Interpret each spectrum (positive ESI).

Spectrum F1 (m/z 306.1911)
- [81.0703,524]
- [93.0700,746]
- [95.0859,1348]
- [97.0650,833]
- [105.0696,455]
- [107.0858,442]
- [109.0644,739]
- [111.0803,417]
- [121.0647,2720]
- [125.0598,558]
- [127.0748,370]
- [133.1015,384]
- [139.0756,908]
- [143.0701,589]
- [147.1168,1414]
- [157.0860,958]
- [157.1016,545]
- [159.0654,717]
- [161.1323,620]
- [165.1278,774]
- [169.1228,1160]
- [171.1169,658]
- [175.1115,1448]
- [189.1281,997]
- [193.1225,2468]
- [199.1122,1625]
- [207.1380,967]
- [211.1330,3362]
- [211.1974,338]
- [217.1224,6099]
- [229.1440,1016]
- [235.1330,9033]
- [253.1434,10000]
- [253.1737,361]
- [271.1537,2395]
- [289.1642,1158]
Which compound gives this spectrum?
Likely formula C14H24O6 ([M+NH4]+, ion C14H28NO6+). Retention 598 s. Energy setting: 30.
Structure candidates for C14H24O6 [M+NH4]+, most likely first: 3,10-dihydroxy-4,9-dimethyldodec-6-enedioic acid, CC(CC=CCC(C)C(O)CC(=O)O)C(O)CC(=O)O (0.29) | something else (0.71)
Annotated peaks: 289.1642 = C14H25O6+ loss of NH3 | 271.1537 = C14H23O5+ loss of H2O + NH3 | 253.1434 = C14H21O4+ loss of 2 H2O + NH3 | 235.1330 = C14H19O3+ loss of H9NO3 | 229.1440 = C12H21O4+ loss of C2H7NO2 | 217.1224 = C14H17O2+ loss of H11NO4 | 211.1330 = C12H19O3+ loss of C2H9NO3 | 207.1380 = C13H19O2+ loss of CH9NO4 | 193.1225 = C12H17O2+ | 189.1281 = C13H17O+ | 175.1115 = C12H15O+ | 171.1169 = C13H15+ | 169.1228 = C10H17O2+ | 165.1278 = C11H17O+ | 161.1323 = C12H17+ | 159.0654 = C7H11O4+ | 157.1016 = C12H13+ | 157.0860 = C8H13O3+ | 147.1168 = C11H15+ | 143.0701 = C7H11O3+ | 139.0756 = C8H11O2+ | 125.0598 = C7H9O2+ | 121.0647 = C8H9O+ | 111.0803 = C7H11O+ | 109.0644 = C7H9O+ | 107.0858 = C8H11+ | 105.0696 = C8H9+ | 97.0650 = C6H9O+ | 95.0859 = C7H11+ | 93.0700 = C7H9+ | 81.0703 = C6H9+

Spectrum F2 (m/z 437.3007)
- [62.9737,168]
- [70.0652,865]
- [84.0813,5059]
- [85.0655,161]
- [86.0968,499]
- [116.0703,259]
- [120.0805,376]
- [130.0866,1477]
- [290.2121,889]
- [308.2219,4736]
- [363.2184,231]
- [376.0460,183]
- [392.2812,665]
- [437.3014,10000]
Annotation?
Level 4: C24H40N2O5 | [M+H]+. Retention 600 s. Energy setting: 30.
Annotated peaks: 437.3014 = C24H41N2O5+ precursor | 308.2219 = C18H30NO3+ | 290.2121 = C18H28NO2+ | 130.0866 = C6H12NO2+ | 120.0805 = C8H10N+ | 116.0703 = C5H10NO2+ | 86.0968 = C5H12N+ | 84.0813 = C5H10N+ | 70.0652 = C4H8N+

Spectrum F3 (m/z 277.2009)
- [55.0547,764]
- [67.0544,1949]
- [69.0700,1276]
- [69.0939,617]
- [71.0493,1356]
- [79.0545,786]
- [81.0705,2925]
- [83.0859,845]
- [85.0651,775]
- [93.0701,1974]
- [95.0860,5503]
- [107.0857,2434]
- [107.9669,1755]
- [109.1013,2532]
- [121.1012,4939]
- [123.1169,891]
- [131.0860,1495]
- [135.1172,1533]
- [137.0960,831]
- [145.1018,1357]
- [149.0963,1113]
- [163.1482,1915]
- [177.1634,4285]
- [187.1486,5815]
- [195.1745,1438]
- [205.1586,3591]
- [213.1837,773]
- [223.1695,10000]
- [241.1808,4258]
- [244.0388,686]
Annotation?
Likely formula C14H28O5 ([M+H]+, ion C14H29O5+). Retention 604 s. Energy setting: 30.
Annotated peaks: 241.1808 = C14H25O3+ loss of 2 H2O | 223.1695 = C14H23O2+ loss of 3 H2O | 205.1586 = C14H21O+ loss of H8O4 | 195.1745 = C13H23O+ loss of CH6O4 | 187.1486 = C14H19+ loss of H10O5 | 177.1634 = C13H21+ | 163.1482 = C12H19+ | 149.0963 = C10H13O+ | 145.1018 = C11H13+ | 137.0960 = C9H13O+ | 135.1172 = C10H15+ | 131.0860 = C10H11+ | 123.1169 = C9H15+ | 121.1012 = C9H13+ | 109.1013 = C8H13+ | 107.0857 = C8H11+ | 95.0860 = C7H11+ | 93.0701 = C7H9+ | 85.0651 = C5H9O+ | 83.0859 = C6H11+ | 81.0705 = C6H9+ | 79.0545 = C6H7+ | 71.0493 = C4H7O+ | 69.0700 = C5H9+ | 67.0544 = C5H7+ | 55.0547 = C4H7+

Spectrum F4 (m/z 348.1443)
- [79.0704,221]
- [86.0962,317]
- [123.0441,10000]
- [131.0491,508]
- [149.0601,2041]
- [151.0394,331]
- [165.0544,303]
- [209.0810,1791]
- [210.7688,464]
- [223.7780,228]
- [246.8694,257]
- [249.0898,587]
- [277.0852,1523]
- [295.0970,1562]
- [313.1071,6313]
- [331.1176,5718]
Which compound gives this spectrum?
Likely formula C18H18O6 ([M+NH4]+, ion C18H22NO6+). Likely class: Furanoid lignans. Retention 600 s. Energy setting: 30.
Structure candidates for C18H18O6 [M+NH4]+, most likely first: 3,4-bis[(3,4-dihydroxyphenyl)methyl]oxolan-2-one, O=C1OCC(Cc2ccc(O)c(O)c2)C1Cc1ccc(O)c(O)c1 (0.48) | 4,4-bis[(3,4-dihydroxyphenyl)methyl]oxolan-2-one, O=C1CC(Cc2ccc(O)c(O)c2)(Cc2ccc(O)c(O)c2)CO1 (0.05) | something else (0.47)
Annotated peaks: 331.1176 = C18H19O6+ loss of NH3 | 313.1071 = C18H17O5+ loss of H2O + NH3 | 295.0970 = C18H15O4+ loss of 2 H2O + NH3 | 277.0852 = C18H13O3+ loss of H9NO3 | 209.0810 = C11H13O4+ | 149.0601 = C9H9O2+ | 131.0491 = C9H7O+ | 123.0441 = C7H7O2+

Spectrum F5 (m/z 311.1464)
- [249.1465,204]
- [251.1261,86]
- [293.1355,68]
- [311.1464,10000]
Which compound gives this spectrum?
Likely formula C14H24O6 ([M+Na]+, ion C14H24NaO6+). Retention 598 s. Energy setting: 30.
Structure candidates for C14H24O6 [M+Na]+, most likely first: 3,10-dihydroxy-4,9-dimethyldodec-6-enedioic acid, CC(CC=CCC(C)C(O)CC(=O)O)C(O)CC(=O)O (0.46) | something else (0.54)
Annotated peaks: 311.1464 = C14H24NaO6+ precursor | 293.1355 = C14H22NaO5+ loss of H2O | 251.1261 = C12H20NaO4+ loss of C2H4O2 | 249.1465 = C13H22NaO3+ loss of CH2O3

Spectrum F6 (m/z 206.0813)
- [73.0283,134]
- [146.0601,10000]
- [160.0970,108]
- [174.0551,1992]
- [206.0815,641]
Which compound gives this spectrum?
Ion formula C11H12NO3+; adduct and structure open. Retention 599 s. Energy setting: 30.
Structure candidates for C11H11NO3 [M+H]+, most likely first: Methyl oxindole-3-acetate, COC(=O)CC1C(=O)Nc2ccccc21 (0.11) | something else (0.89)
Annotated peaks: 206.0815 = C11H12NO3+ precursor | 174.0551 = C10H8NO2+ loss of CH4O | 146.0601 = C9H8NO+ loss of C2H4O2

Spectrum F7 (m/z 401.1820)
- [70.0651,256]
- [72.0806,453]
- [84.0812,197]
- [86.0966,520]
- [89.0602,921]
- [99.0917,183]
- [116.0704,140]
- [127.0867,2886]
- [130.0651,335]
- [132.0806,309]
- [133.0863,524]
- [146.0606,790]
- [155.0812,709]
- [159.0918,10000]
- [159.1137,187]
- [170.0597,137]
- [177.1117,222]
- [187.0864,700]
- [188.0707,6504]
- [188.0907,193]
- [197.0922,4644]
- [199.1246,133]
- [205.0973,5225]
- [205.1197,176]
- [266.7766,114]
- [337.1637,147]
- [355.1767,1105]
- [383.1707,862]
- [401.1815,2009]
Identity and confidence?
Likely formula C20H24N4O5 ([M+H]+, ion C20H25N4O5+). Likely class: Carboxylic acids and derivatives. Retention 603 s. Energy setting: 30.
Structure candidates for C20H24N4O5 [M+H]+, most likely first: CC(C)C1N=C(O)C(CC(=O)NC(Cc2c[nH]c3ccccc23)C(=O)O)N=C1O (in silico) (0.06) | CC=C(NC(=O)C(C)NC(C)=O)C(=O)NC(Cc1c[nH]c2ccccc12)C(=O)O (in silico) (0.04) | something else (0.90)
Annotated peaks: 401.1815 = C20H25N4O5+ precursor | 383.1707 = C20H23N4O4+ loss of H2O | 355.1767 = C19H23N4O3+ loss of CH2O2 | 205.0973 = C11H13N2O2+ | 197.0922 = C9H13N2O3+ | 188.0707 = C11H10NO2+ | 187.0864 = C11H11N2O+ | 159.0918 = C10H11N2+ | 155.0812 = C7H11N2O2+ | 146.0606 = C9H8NO+ | 127.0867 = C6H11N2O+ | 86.0966 = C5H12N+ | 72.0806 = C4H10N+

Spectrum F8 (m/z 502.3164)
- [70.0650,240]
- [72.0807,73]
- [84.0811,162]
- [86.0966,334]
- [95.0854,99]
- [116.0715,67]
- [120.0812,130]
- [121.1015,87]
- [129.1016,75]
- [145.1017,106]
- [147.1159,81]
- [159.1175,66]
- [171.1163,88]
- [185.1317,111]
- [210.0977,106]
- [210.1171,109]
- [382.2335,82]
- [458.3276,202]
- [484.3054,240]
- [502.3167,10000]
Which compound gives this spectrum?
Ion formula C29H44NO6+; adduct and structure open. Retention 597 s. Energy setting: 30.
Annotated peaks: 502.3167 = C29H44NO6+ precursor | 484.3054 = C29H42NO5+ loss of H2O | 458.3276 = C28H44NO4+ loss of CO2 | 210.0977 = C7H16NO6+ | 185.1317 = C14H17+ | 171.1163 = C13H15+ | 159.1175 = C12H15+ | 145.1017 = C11H13+ | 121.1015 = C9H13+ | 120.0812 = C8H10N+ | 116.0715 = C5H10NO2+ | 95.0854 = C7H11+ | 86.0966 = C5H12N+ | 84.0811 = C5H10N+ | 72.0807 = C4H10N+ | 70.0650 = C4H8N+

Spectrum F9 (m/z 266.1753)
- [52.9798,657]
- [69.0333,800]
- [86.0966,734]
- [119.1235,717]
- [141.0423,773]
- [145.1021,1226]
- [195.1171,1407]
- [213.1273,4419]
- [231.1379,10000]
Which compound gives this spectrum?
Ion formula C15H24NO3+; adduct and structure open. Retention 604 s. Energy setting: 30.
Annotated peaks: 231.1379 = C15H19O2+ loss of H2O + NH3 | 213.1273 = C15H17O+ loss of 2 H2O + NH3 | 195.1171 = C15H15+ loss of H9NO3 | 145.1021 = C11H13+ | 86.0966 = C5H12N+ | 69.0333 = C4H5O+

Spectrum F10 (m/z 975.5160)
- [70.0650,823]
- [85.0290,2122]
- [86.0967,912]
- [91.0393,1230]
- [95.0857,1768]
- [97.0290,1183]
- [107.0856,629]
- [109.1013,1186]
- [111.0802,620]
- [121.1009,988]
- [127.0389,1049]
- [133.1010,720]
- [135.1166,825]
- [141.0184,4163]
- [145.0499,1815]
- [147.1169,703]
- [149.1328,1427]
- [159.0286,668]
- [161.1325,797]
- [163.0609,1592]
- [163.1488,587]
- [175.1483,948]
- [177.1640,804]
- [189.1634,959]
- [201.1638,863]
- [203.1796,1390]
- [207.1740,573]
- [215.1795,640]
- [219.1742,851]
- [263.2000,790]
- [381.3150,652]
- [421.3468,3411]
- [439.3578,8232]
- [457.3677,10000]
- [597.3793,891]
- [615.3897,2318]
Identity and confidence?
Likely formula C48H78O20 ([M+H]+, ion C48H79O20+). Retention 601 s. Energy setting: 30.
Annotated peaks: 615.3897 = C36H55O8+ | 597.3793 = C36H53O7+ | 457.3677 = C30H49O3+ | 439.3578 = C30H47O2+ | 421.3468 = C30H45O+ | 381.3150 = C27H41O+ | 263.2000 = C17H27O2+ | 219.1742 = C15H23O+ | 215.1795 = C16H23+ | 207.1740 = C14H23O+ | 203.1796 = C15H23+ | 201.1638 = C15H21+ | 189.1634 = C14H21+ | 177.1640 = C13H21+ | 175.1483 = C13H19+ | 163.1488 = C12H19+ | 163.0609 = C6H11O5+ | 161.1325 = C12H17+ | 159.0286 = C6H7O5+ | 149.1328 = C11H17+ | 147.1169 = C11H15+ | 145.0499 = C6H9O4+ | 141.0184 = C6H5O4+ | 135.1166 = C10H15+ | 133.1010 = C10H13+ | 127.0389 = C6H7O3+ | 121.1009 = C9H13+ | 111.0802 = C7H11O+ | 109.1013 = C8H13+ | 107.0856 = C8H11+ | 97.0290 = C5H5O2+ | 95.0857 = C7H11+ | 91.0393 = C3H7O3+ | 85.0290 = C4H5O2+

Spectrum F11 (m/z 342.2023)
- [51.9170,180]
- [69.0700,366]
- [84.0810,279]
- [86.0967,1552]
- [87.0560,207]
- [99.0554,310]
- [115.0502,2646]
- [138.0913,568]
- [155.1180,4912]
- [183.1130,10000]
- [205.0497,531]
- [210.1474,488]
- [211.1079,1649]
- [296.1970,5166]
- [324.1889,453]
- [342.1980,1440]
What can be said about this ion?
Ion formula C16H28N3O5+; adduct and structure open. Likely class: Carboxylic acids and derivatives. Retention 602 s. Energy setting: 30.
Annotated peaks: 296.1970 = C15H26N3O3+ loss of CH2O2 | 211.1079 = C10H15N2O3+ | 183.1130 = C9H15N2O2+ | 155.1180 = C8H15N2O+ | 138.0913 = C8H12NO+ | 115.0502 = C4H7N2O2+ | 86.0967 = C5H12N+

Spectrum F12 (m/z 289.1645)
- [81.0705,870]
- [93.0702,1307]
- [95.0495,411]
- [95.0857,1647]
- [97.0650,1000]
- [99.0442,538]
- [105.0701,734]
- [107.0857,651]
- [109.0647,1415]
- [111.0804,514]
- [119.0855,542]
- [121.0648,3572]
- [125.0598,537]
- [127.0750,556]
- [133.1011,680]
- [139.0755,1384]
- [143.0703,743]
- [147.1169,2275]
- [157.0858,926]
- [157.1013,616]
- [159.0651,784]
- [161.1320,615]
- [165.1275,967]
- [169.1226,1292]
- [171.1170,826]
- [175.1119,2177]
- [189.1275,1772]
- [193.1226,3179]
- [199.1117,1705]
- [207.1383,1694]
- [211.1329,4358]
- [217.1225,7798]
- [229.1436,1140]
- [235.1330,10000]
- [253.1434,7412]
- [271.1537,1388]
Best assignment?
Likely formula C14H24O6 ([M+H]+, ion C14H25O6+). Retention 599 s. Energy setting: 30.
Structure candidates for C14H24O6 [M+H]+, most likely first: 3,10-dihydroxy-4,9-dimethyldodec-6-enedioic acid, CC(CC=CCC(C)C(O)CC(=O)O)C(O)CC(=O)O (0.30) | something else (0.70)
Annotated peaks: 271.1537 = C14H23O5+ loss of H2O | 253.1434 = C14H21O4+ loss of 2 H2O | 235.1330 = C14H19O3+ loss of 3 H2O | 229.1436 = C12H21O4+ loss of C2H4O2 | 217.1225 = C14H17O2+ loss of H8O4 | 211.1329 = C12H19O3+ loss of C2H6O3 | 207.1383 = C13H19O2+ loss of CH6O4 | 199.1117 = C14H15O+ loss of H10O5 | 193.1226 = C12H17O2+ loss of C2H8O4 | 189.1275 = C13H17O+ | 175.1119 = C12H15O+ | 171.1170 = C13H15+ | 169.1226 = C10H17O2+ | 165.1275 = C11H17O+ | 161.1320 = C12H17+ | 159.0651 = C7H11O4+ | 157.1013 = C12H13+ | 157.0858 = C8H13O3+ | 147.1169 = C11H15+ | 143.0703 = C7H11O3+ | 139.0755 = C8H11O2+ | 133.1011 = C10H13+ | 127.0750 = C7H11O2+ | 125.0598 = C7H9O2+ | 121.0648 = C8H9O+ | 119.0855 = C9H11+ | 111.0804 = C7H11O+ | 109.0647 = C7H9O+ | 107.0857 = C8H11+ | 105.0701 = C8H9+ | 99.0442 = C5H7O2+ | 97.0650 = C6H9O+ | 95.0857 = C7H11+ | 95.0495 = C6H7O+ | 93.0702 = C7H9+ | 81.0705 = C6H9+

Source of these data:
Instrument: Thermo Q Exactive Orbitrap
Run type: pooled QC
Sample metadata: chromatography: Reversed phase; Thermo Hypersil GOLD aQ (100 x 2.1mm,1.9um); material: Feces
Data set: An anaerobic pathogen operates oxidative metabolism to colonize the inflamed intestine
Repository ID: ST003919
